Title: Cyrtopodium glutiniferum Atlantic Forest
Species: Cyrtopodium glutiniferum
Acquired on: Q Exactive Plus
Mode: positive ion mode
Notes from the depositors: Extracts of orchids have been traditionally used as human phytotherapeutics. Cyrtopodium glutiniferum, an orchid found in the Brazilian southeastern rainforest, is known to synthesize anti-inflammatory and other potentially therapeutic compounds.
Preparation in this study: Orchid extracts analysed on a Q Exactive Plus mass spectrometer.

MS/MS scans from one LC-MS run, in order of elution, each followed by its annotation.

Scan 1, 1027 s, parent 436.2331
#1 118.0419 (6)
#2 133.0653 (9) (C9H9O+)
#3 135.0813 (5) (C9H11O+)
#4 165.0914 (6) (C10H13O2+)
#5 179.0711 (4) (C10H11O3+)
#6 193.0862 (100) (C11H13O3+)
#7 194.0897 (14)
#8 351.2161 (4)
#9 374.2688 (5)
#10 418.2589 (11)
ID: C23H34NO7+; most likely C23H30O7 as [M+NH4]+. No structure assigned. Estimated probability 0.98.
Chance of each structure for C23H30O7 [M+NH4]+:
  C=CCc1cc(OC)c(OC(C)C(O)c2cc(OC)c(OC)c(OC)c2)c(OC)c1 (0.25)
  C=CCc1cc(OC)c(OC(C)C(OC)c2cc(OC)c(O)c(OC)c2)c(OC)c1 (in silico) (0.09)
  not listed (0.66)

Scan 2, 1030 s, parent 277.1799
#1 55.0552 (6) (C4H7+)
#2 67.0550 (16) (C5H7+)
#3 69.0706 (12) (C5H9+)
#4 79.0549 (23) (C6H7+ (C11H18O3 lost))
#5 81.0706 (44) (C6H9+ (C11H16O3 lost))
#6 83.0863 (6) (C6H11+ (C11H14O3 lost))
#7 91.0548 (12) (C7H7+ (C10H18O3 lost))
#8 93.0705 (38) (C7H9+ (C10H16O3 lost))
#9 95.0862 (25) (C7H11+ (C10H14O3 lost))
#10 105.0706 (11) (C8H9+ (C9H16O3 lost))
#11 107.0861 (28) (C8H11+ (C9H14O3 lost))
#12 109.0652 (12) (C7H9O+ (C10H16O2 lost))
#13 109.1016 (10) (C8H13+ (C9H12O3 lost))
#14 111.0445 (14) (C6H7O2+ (C11H18O lost))
#15 119.0859 (11) (C9H11+ (C8H14O3 lost))
#16 121.1017 (26) (C9H13+ (C8H12O3 lost))
#17 131.0855 (6) (C10H11+ (C7H14O3 lost))
#18 133.1017 (9) (C10H13+ (C7H12O3 lost))
#19 135.1172 (27) (C10H15+ (C7H10O3 lost))
#20 137.0600 (100) (C8H9O2+ (C9H16O lost))
#21 138.0634 (10)
#22 147.1172 (10)
#23 149.1328 (13) (C11H17+ (C6H8O3 lost))
#24 161.0963 (6) (C11H13O+ (C6H12O2 lost))
#25 163.1119 (6) (C11H15O+ (C6H10O2 lost))
#26 231.1746 (10)
#27 249.1855 (6)
#28 277.1805 (18) (C17H25O3+ (precursor))
ID: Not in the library, but it fragments like 4,4a-Dimethyl-6-prop-1-en-2-yl-1,3,4,5,6,7-hexahydronaphthalen-2-one (C=C(C)C1CC=C2CC(=O)CC(C)C2(C)C1) offset by +58.0055 = +C2H2O2. Likely C17H24O3, observed as [M+H]+. The formula is firmer than the structure.

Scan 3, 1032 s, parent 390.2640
#1 57.0708 (8) (C4H9+)
#2 71.0863 (15) (C5H11+)
#3 149.0236 (85) (C8H5O3+)
#4 167.0341 (14) (C8H7O4+)
#5 372.2542 (30) (C23H34NO3+ (H2O lost))
#6 373.2569 (11)
#7 390.2651 (100) (C23H36NO4+ (precursor))
ID: Ion formula C23H36NO4+; adduct and structure open. Estimated probability 1.00.

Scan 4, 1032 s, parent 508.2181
#1 69.0341 (7) (C4H5O+)
#2 73.0290 (5) (C3H5O2+)
#3 81.0341 (8) (C5H5O+)
#4 85.0291 (35) (C4H5O2+)
#5 97.0289 (11) (C5H5O2+)
#6 101.0240 (19) (C4H5O3+)
#7 103.0394 (14) (C4H7O3+)
#8 105.0704 (100) (C8H9+)
#9 106.0737 (10)
#10 109.0287 (4) (C6H5O2+)
#11 127.0392 (15) (C6H7O3+)
#12 137.0598 (8) (C8H9O2+)
#13 145.0492 (14) (C6H9O4+)
#14 151.0756 (40) (C9H11O2+)
#15 203.0553 (12) (C8H11O6+)
#16 229.1227 (99) (C15H17O2+)
#17 230.1262 (17)
#18 245.0664 (8) (C10H13O7+)
#19 253.1230 (32) (C17H17O2+)
#20 254.1258 (4)
#21 271.1330 (25)
#22 295.1335 (20) (C19H19O3+)
#23 319.1309 (7)
#24 337.1422 (17)
ID: C25H34NO10+; most likely C25H30O10 as [M+NH4]+. No structure assigned. Estimated probability 0.99.

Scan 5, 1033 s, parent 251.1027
#1 59.0500 (25) (C3H7O+ (C9H8N2O3 lost))
#2 67.0550 (48) (C5H7+ (C7H8N2O4 lost))
#3 69.0706 (18) (C5H9+ (C7H6N2O4 lost))
#4 79.0547 (18) (C6H7+ (C6H8N2O4 lost))
#5 81.0341 (18) (C5H5O+ (C7H10N2O3 lost))
#6 81.0706 (76) (C6H9+ (C6H6N2O4 lost))
#7 83.0859 (14) (C6H11+ (C6H4N2O4 lost))
#8 93.0705 (26) (C7H9+ (C5H6N2O4 lost))
#9 95.0862 (100) (C7H11+ (C5H4N2O4 lost))
#10 97.1019 (11)
#11 98.9848 (57)
#12 107.0860 (25) (C8H11+ (C4H4N2O4 lost))
#13 108.0447 (15) (C6H6NO+ (C6H9NO3 lost))
#14 109.1018 (52) (C8H13+ (C4H2N2O4 lost))
#15 119.0856 (15) (C9H11+ (C3H4N2O4 lost))
#16 121.1016 (19) (C9H13+ (C3H2N2O4 lost))
#17 123.1173 (18) (C9H15+ (C3N2O4 lost))
#18 133.1022 (19) (C10H13+ (C2H2N2O4 lost))
#19 135.1167 (12) (C10H15+ (C2N2O4 lost))
#20 147.1167 (15) (C11H15+ (CN2O4 lost))
#21 173.0711 (15) (C10H9N2O+ (C2H6O3 lost))
#22 215.0821 (19) (C12H11N2O2+ (2 H2O lost))
#23 215.1796 (18)
#24 224.0916 (14)
#25 233.0938 (24) (C12H13N2O3+ (H2O lost))
#26 233.1907 (11)
#27 234.0758 (17)
#28 251.1031 (63) (C12H15N2O4+ (precursor))
ID: Ion formula C12H15N2O4+; adduct and structure open. This ion alone may not settle the call. Estimated probability 0.94.

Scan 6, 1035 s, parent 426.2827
#1 72.0814 (3) (C4H10N+)
#2 81.0706 (2) (C6H9+)
#3 141.8575 (2)
#4 142.0478 (4) (C4H9NNaO3+)
#5 272.3165 (1)
#6 281.1380 (2) (C13H22NaO5+ (C8H19NO lost))
#7 307.2242 (2)
#8 325.2392 (2) (C19H33O4+ (C2H8NNaO2 lost))
#9 364.2842 (14) (C20H39NNaO3+ (CH2O3 lost))
#10 365.2885 (2)
#11 408.2733 (3) (C21H39NNaO5+ (H2O lost))
#12 409.2648 (2)
#13 417.1518 (2)
#14 426.2840 (100) (C21H41NNaO6+ (precursor))
ID: C21H41NNaO6+; most likely C21H41NO6 as [M+Na]+. No structure assigned. Estimated probability 0.90.

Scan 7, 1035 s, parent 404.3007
#1 56.0502 (14) (C3H6N+)
#2 69.0704 (8) (C5H9+)
#3 74.0608 (57) (C3H8NO+)
#4 81.0706 (8) (C6H9+)
#5 95.0860 (10) (C7H11+)
#6 102.0555 (52) (C4H8NO2+)
#7 120.0660 (100) (C4H10NO3+)
#8 368.2801 (47) (C21H38NO4+ (2 H2O lost))
#9 369.2848 (13)
#10 386.2335 (18)
#11 386.2831 (15)
#12 387.2326 (7)
ID: Level 3: related to the [M+H]+ ion of 3-hydroxytetradecanoyl homoserine, CCCCCCCCCCCC(O)CC(=O)NC(CCO)C(=O)O, with +C3H6O (+58.0419 Da). Ion C21H42NO6+, neutral C21H41NO6. Treat the relationship as a lead only.

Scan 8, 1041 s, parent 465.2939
#1 72.8841 (1)
#2 81.0706 (2) (C6H9+)
#3 85.0652 (2) (C5H9O+)
#4 95.0864 (1) (C7H11+)
#5 109.1018 (2) (C8H13+)
#6 135.1175 (2) (C10H15+)
#7 138.9309 (2)
#8 151.0487 (7) (C5H8N2NaO2+)
#9 152.0323 (8) (C5H7NNaO3+)
#10 169.0592 (8) (C5H10N2NaO3+)
#11 241.2166 (14) (C15H29O2+)
#12 245.1913 (1) (C17H25O+)
#13 287.2230 (9) (C16H31O4+ (C7H11N2NaO2 lost))
#14 318.2404 (12)
#15 319.2239 (2) (C15H31N2O5+ (C8H11NaO lost))
#16 337.2375 (7)
#17 353.3536 (1)
#18 448.3141 (2)
#19 465.2964 (100) (C23H42N2NaO6+ (precursor))
ID: C23H42N2NaO6+; most likely C23H42N2O6 as [M+Na]+. No structure assigned. Class: Carboxylic acids and derivatives. Estimated probability 0.97.

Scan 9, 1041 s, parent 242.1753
#1 57.0705 (7) (C4H9+ (C9H15NO3 lost))
#2 67.0551 (28) (C5H7+ (C8H17NO3 lost))
#3 69.0705 (7) (C5H9+ (C8H15NO3 lost))
#4 70.0660 (55) (C4H8N+ (C9H16O3 lost))
#5 71.0497 (7) (C4H7O+ (C9H17NO2 lost))
#6 81.0342 (48) (C5H5O+ (C8H19NO2 lost))
#7 81.0704 (16) (C6H9+ (C7H15NO3 lost))
#8 91.0549 (31) (C7H7+ (C6H17NO3 lost))
#9 95.0860 (7) (C7H11+ (C6H13NO3 lost))
#10 102.0919 (30) (C5H12NO+ (C8H12O2 lost))
#11 109.1015 (28) (C8H13+ (C5H11NO3 lost))
#12 116.0712 (100) (C5H10NO2+ (C8H14O lost))
#13 121.0652 (9) (C8H9O+ (C5H15NO2 lost))
#14 123.1167 (9) (C9H15+ (C4H9NO3 lost))
#15 142.1593 (14) (C9H20N+ (C4H4O3 lost))
#16 149.0601 (8)
#17 165.0694 (8)
#18 165.1029 (18)
#19 183.0805 (7)
#20 189.1027 (8)
#21 193.1376 (8)
#22 197.0957 (26)
#23 207.1133 (17)
#24 211.0757 (27)
#25 224.0922 (8)
#26 225.0920 (33)
#27 225.1238 (44)
#28 242.1758 (9) (C13H24NO3+ (precursor))
ID: C13H24NO3+; most likely C13H23NO3 as [M+H]+. No structure assigned. Class: Carboxylic acids and derivatives. Estimated probability 0.95.
Chance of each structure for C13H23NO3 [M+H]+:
  1-octanoylpyrrolidine-2-carboxylic acid, CCCCCCCC(=O)N1CCCC1C(=O)O (0.10)
  not listed (0.90)

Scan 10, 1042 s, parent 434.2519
#1 71.0501 (2) (C4H7O+)
#2 77.9838 (2)
#3 80.9038 (2)
#4 81.0706 (2) (C6H9+)
#5 107.0865 (2) (C8H11+)
#6 315.1948 (8) (C18H28NaO3+ (C4H9NO3 lost))
#7 333.2031 (10)
#8 372.2530 (17) (C21H35NNaO3+ (CH2O3 lost))
#9 373.2542 (3)
#10 375.2144 (2)
#11 416.2387 (4)
#12 434.2522 (100) (C22H37NNaO6+ (precursor))
ID: C22H37NNaO6+; most likely C22H37NO6 as [M+Na]+. No structure assigned. Estimated probability 0.92.

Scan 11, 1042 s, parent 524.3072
#1 69.0342 (14) (C4H5O+)
#2 73.0290 (5) (C3H5O2+)
#3 81.0340 (9) (C5H5O+)
#4 85.0291 (60) (C4H5O2+)
#5 97.0289 (12) (C5H5O2+)
#6 101.0238 (100) (C4H5O3+)
#7 109.0288 (11) (C6H5O2+)
#8 119.0342 (30) (C4H7O4+)
#9 127.0393 (38) (C6H7O3+)
#10 145.0499 (17) (C6H9O4+)
#11 191.1795 (9) (C14H23+)
#12 209.1902 (9) (C14H25O+)
#13 227.0548 (5)
#14 227.2012 (52) (C14H27O2+)
#15 228.2052 (5)
#16 245.0658 (11) (C10H13O7+)
#17 263.0761 (37)
#18 524.3050 (5) (C24H46NO11+ (precursor))
ID: C24H46NO11+; most likely C24H42O11 as [M+NH4]+. No structure assigned. Class: Saccharolipids. Estimated probability 0.99.

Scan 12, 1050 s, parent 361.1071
#1 69.0343 (13) (C4H5O+)
#2 155.0705 (3)
#3 290.0936 (5)
#4 301.0855 (3)
#5 317.0815 (4) (C20H13O4+ (C2H4O lost))
#6 318.0887 (10)
#7 319.0921 (2)
#8 329.0801 (5)
#9 345.1547 (3)
#10 346.0842 (49) (C21H14O5+•)
#11 347.0874 (15)
#12 361.1075 (100) (C22H17O5+ (precursor))
ID: Ion formula C22H17O5+; adduct and structure open. Estimated probability 0.98.
Chance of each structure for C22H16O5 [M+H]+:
  latinone, COC1=CC(=O)c2cc(-c3ccccc3)c3cc(O)c(OC)cc3c2C1=O (0.12)
  COc1ccc(C=C2c3cccc(O)c3C(=O)c3c(O)cccc32)cc1O (0.04)
  not listed (0.84)

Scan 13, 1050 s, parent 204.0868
#1 57.0707 (20) (C4H9+ (C4H5NO5 lost))
#2 60.0451 (9) (C2H6NO+ (C6H8O4 lost))
#3 61.0292 (13) (C2H5O2+ (C6H9NO3 lost))
#4 69.0343 (27) (C4H5O+ (C4H9NO4 lost))
#5 81.0342 (29) (C5H5O+ (C3H9NO4 lost))
#6 81.0706 (5) (C6H9+ (C2H5NO5 lost))
#7 84.0450 (72) (C4H6NO+ (C4H8O4 lost))
#8 85.0292 (57) (C4H5O2+ (C4H9NO3 lost))
#9 96.0449 (11) (C5H6NO+ (C3H8O4 lost))
#10 97.0291 (57) (C5H5O2+ (C3H9NO3 lost))
#11 98.0606 (15) (C5H8NO+ (C3H6O4 lost))
#12 99.0445 (14) (C5H7O2+ (C3H7NO3 lost))
#13 108.0449 (10) (C6H6NO+ (C2H8O4 lost))
#14 109.0292 (25) (C6H5O2+ (C2H9NO3 lost))
#15 123.1171 (12)
#16 126.0554 (100) (C6H8NO2+ (C2H6O3 lost))
#17 127.0394 (28) (C6H7O3+ (C2H7NO2 lost))
#18 127.0585 (10)
#19 135.1172 (9)
#20 138.0551 (41) (C7H8NO2+ (CH6O3 lost))
#21 144.0658 (36) (C6H10NO3+ (C2H4O2 lost))
#22 149.0236 (87)
#23 162.0766 (16) (C6H12NO4+ (C2H2O lost))
#24 186.0761 (11) (C8H12NO4+ (H2O lost))
#25 187.0614 (5) (C8H11O5+ (NH3 lost))
#26 187.0874 (19)
#27 187.1481 (9)
#28 204.0862 (22) (C8H14NO5+ (precursor))
ID: Ion formula C8H14NO5+; adduct and structure open. Class: Organooxygen compounds. Estimated probability 1.00.

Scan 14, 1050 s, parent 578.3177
#1 67.0549 (5) (C5H7+)
#2 69.0340 (5) (C4H5O+)
#3 69.0704 (6) (C5H9+)
#4 79.0548 (7) (C6H7+)
#5 81.0705 (19) (C6H9+)
#6 91.0546 (5) (C7H7+)
#7 93.0702 (17) (C7H9+)
#8 95.0863 (35) (C7H11+)
#9 107.0862 (5) (C8H11+)
#10 109.1013 (6) (C8H13+)
#11 121.1014 (13) (C9H13+)
#12 123.0807 (4) (C8H11O+)
#13 127.0389 (6) (C6H7O3+)
#14 133.1009 (4) (C10H13+)
#15 139.1119 (5) (C9H15O+)
#16 259.2057 (5)
#17 277.2173 (51) (C18H29O2+)
#18 278.2209 (7)
#19 295.2273 (100) (C18H31O3+)
#20 296.2305 (24)
#21 543.2805 (15)
ID: C27H48NO12+; most likely C27H44O12 as [M+NH4]+. No structure assigned. Estimated probability 0.94.

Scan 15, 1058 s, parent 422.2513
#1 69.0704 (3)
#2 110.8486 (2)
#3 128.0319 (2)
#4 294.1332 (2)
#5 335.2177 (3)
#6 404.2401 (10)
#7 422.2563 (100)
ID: No annotation.

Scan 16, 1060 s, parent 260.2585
#1 55.0551 (1) (C4H7+)
#2 57.0706 (6) (C4H9+)
#3 67.0550 (1) (C5H7+ (C10H27NO2 lost))
#4 70.0658 (8)
#5 71.0864 (1) (C5H11+ (C10H23NO2 lost))
#6 80.0504 (1)
#7 81.0341 (1)
#8 81.0705 (2) (C6H9+ (C9H25NO2 lost))
#9 88.0397 (1)
#10 88.0763 (17)
#11 93.0701 (1) (C7H9+ (C8H25NO2 lost))
#12 95.0861 (2) (C7H11+ (C8H23NO2 lost))
#13 102.0919 (4)
#14 105.0702 (2)
#15 106.0503 (1)
#16 106.0870 (10)
#17 108.0447 (2)
#18 109.1014 (1) (C8H13+ (C7H21NO2 lost))
#19 121.0653 (1)
#20 126.0553 (1)
#21 126.8654 (1)
#22 143.1188 (1)
#23 149.0231 (2)
#24 201.1042 (1)
#25 216.2327 (1) (C13H30NO+ (C2H4O lost))
#26 233.0917 (1)
#27 242.2491 (7) (C15H32NO+ (H2O lost))
#28 260.2588 (100) (C15H34NO2+ (precursor))
ID: Ion formula C15H34NO2+; adduct and structure open. Class: Fatty Acyls. Estimated probability 1.00.

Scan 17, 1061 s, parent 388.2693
#1 56.0503 (14) (C3H6N+)
#2 71.0498 (6)
#3 74.0607 (73) (C3H8NO+)
#4 81.0706 (12) (C6H9+)
#5 89.0604 (51)
#6 93.0704 (9) (C7H9+)
#7 95.0861 (16) (C7H11+)
#8 102.0553 (68) (C4H8NO2+)
#9 107.0496 (14)
#10 107.0856 (9) (C8H11+)
#11 109.1019 (10) (C8H13+)
#12 120.0660 (100) (C4H10NO3+)
#13 121.0697 (6)
#14 121.1012 (8) (C9H13+)
#15 133.0858 (11)
#16 137.0595 (8)
#17 152.0017 (6)
#18 246.9551 (7)
#19 251.2013 (11) (C16H27O2+ (C4H11NO4 lost))
#20 352.2482 (34)
#21 370.2583 (59)
#22 371.1866 (8)
#23 371.2273 (42)
#24 371.2669 (11)
#25 388.2692 (28) (C20H38NO6+ (precursor))
ID: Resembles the [M+H]+ spectrum of 3-hydroxytetradecanoyl homoserine (CCCCCCCCCCCC(O)CC(=O)NC(CCO)C(=O)O, m/z 346.2588); the precursor differs by +C2H2O. So [M+H]+ of C20H37NO6. The formula is firmer than the structure.

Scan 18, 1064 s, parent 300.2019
#1 67.0548 (12) (C5H7+)
#2 69.0707 (9) (C5H9+)
#3 81.0706 (19) (C6H9+)
#4 84.9134 (9)
#5 89.0605 (100) (C4H9O2+ from *CCOCCO)
#6 95.0861 (13) (C7H11+)
#7 97.0660 (7) (C6H9O+)
#8 107.0494 (13) (C7H7O+ (C5H23NO6 lost))
#9 107.0702 (8) (C4H11O3+ from *OCCOCCO)
#10 107.0855 (10) (C8H11+ (C4H19NO7 lost))
#11 123.0809 (11) (C8H11O+ (C4H19NO6 lost))
#12 133.0863 (41) (C6H13O3+ from *CCOCCOCCO)
#13 135.9442 (9)
#14 155.8334 (10)
#15 164.0441 (8)
#16 177.1122 (17)
#17 283.1300 (14)
#18 283.1754 (98) (C12H27O7+ (NH3 lost))
#19 284.1785 (13)
ID: [M+NH4]+ of C12H26O7: Hexaethylene glycol, OCCOCCOCCOCCOCCOCCO. Class: Organooxygen compounds. Estimated probability 0.93.
Chance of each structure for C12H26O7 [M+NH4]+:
  Hexaethylene glycol, OCCOCCOCCOCCOCCOCCO (0.93)
  not listed (0.07)

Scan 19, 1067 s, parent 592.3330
#1 67.0550 (18) (C5H7+)
#2 69.0340 (11) (C4H5O+)
#3 69.0706 (10) (C5H9+)
#4 79.0546 (8) (C6H7+)
#5 81.0339 (12) (C5H5O+)
#6 81.0704 (31) (C6H9+)
#7 83.0859 (9) (C6H11+)
#8 85.0290 (46) (C4H5O2+)
#9 93.0704 (38) (C7H9+)
#10 95.0861 (27) (C7H11+)
#11 97.0292 (8) (C5H5O2+)
#12 101.0236 (63) (C4H5O3+)
#13 105.0704 (9) (C8H9+)
#14 107.0861 (12) (C8H11+)
#15 119.0341 (11) (C4H7O4+)
#16 119.0858 (8) (C9H11+)
#17 121.1014 (25) (C9H13+)
#18 127.0392 (21) (C6H7O3+)
#19 135.1165 (11) (C10H15+)
#20 145.1019 (8) (C11H13+)
#21 147.1170 (12) (C11H15+)
#22 259.2080 (8)
#23 277.2165 (100) (C18H29O2+)
#24 278.2192 (10)
#25 295.2271 (73) (C18H31O3+)
#26 313.2393 (49) (C18H33O4+)
#27 397.0930 (8)
#28 539.2827 (29)
ID: C28H50NO12+; most likely C28H46O12 as [M+NH4]+. No structure assigned. Estimated probability 0.99.

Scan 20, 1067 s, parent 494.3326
#1 67.0548 (22) (C5H7+)
#2 69.0706 (5) (C5H9+)
#3 71.0500 (4) (C4H7O+)
#4 79.0546 (5) (C6H7+)
#5 81.0705 (34) (C6H9+)
#6 85.1018 (7) (C6H13+)
#7 93.0703 (8) (C7H9+)
#8 95.0863 (34) (C7H11+)
#9 99.0811 (8) (C6H11O+)
#10 107.0859 (8) (C8H11+)
#11 109.1014 (7) (C8H13+)
#12 121.1016 (6) (C9H13+)
#13 147.1167 (4) (C11H15+)
#14 261.2219 (8) (C18H29O+)
#15 279.2324 (65)
#16 280.2347 (17)
#17 297.2432 (100) (C18H33O3+ (C6H15NO6 lost))
#18 298.2455 (27)
#19 315.2532 (8)
#20 333.2034 (6)
#21 345.3838 (4)
#22 459.2961 (5) (C24H43O8+ (H2O + NH3 lost))
ID: C24H48NO9+; most likely C24H44O9 as [M+NH4]+. No structure assigned. Estimated probability 0.93.

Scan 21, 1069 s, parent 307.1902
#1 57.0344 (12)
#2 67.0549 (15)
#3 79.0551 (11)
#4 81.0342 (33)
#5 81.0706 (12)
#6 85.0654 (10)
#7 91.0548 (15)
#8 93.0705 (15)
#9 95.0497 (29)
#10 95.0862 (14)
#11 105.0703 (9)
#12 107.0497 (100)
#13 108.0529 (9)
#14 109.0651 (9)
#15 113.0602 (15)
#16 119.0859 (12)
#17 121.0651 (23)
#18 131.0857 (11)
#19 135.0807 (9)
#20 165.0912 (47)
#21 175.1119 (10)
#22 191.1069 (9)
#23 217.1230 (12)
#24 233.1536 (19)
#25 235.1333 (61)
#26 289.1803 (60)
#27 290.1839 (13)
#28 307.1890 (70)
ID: Unknown.

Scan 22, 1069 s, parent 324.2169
#1 67.0550 (15) (C5H7+)
#2 69.0705 (10) (C5H9+)
#3 79.0548 (11) (C6H7+)
#4 80.0502 (11) (C5H6N+)
#5 81.0706 (16) (C6H9+)
#6 83.0499 (18) (C5H7O+)
#7 86.0971 (100) (C5H12N+)
#8 91.0550 (9) (C7H7+)
#9 93.0705 (28) (C7H9+)
#10 95.0862 (10) (C7H11+)
#11 97.1017 (11) (C7H13+)
#12 105.0705 (14) (C8H9+)
#13 107.0861 (17) (C8H11+)
#14 109.0653 (14) (C7H9O+)
#15 125.0966 (11) (C8H13O+ (C10H17NO3 lost))
#16 128.1072 (10) (C7H14NO+ (C11H16O3 lost))
#17 132.1021 (29) (C6H14NO2+ (C12H16O2 lost))
#18 133.1011 (21) (C10H13+ (C8H17NO4 lost))
#19 147.1171 (11) (C11H15+ (C7H15NO4 lost))
#20 151.1120 (74) (C10H15O+ (C8H15NO3 lost))
#21 152.1152 (10)
#22 162.0915 (8) (C10H12NO+ (C8H18O3 lost))
#23 278.2121 (35) (C17H28NO2+ (CH2O2 lost))
#24 288.1971 (8) (C18H26NO2+ (2 H2O lost))
#25 289.1794 (23)
#26 306.2074 (18) (C18H28NO3+ (H2O lost))
#27 307.1872 (16)
#28 324.2181 (64) (C18H30NO4+ (precursor))
ID: Ion formula C18H30NO4+; adduct and structure open. Class: Carboxylic acids and derivatives. Estimated probability 1.00.
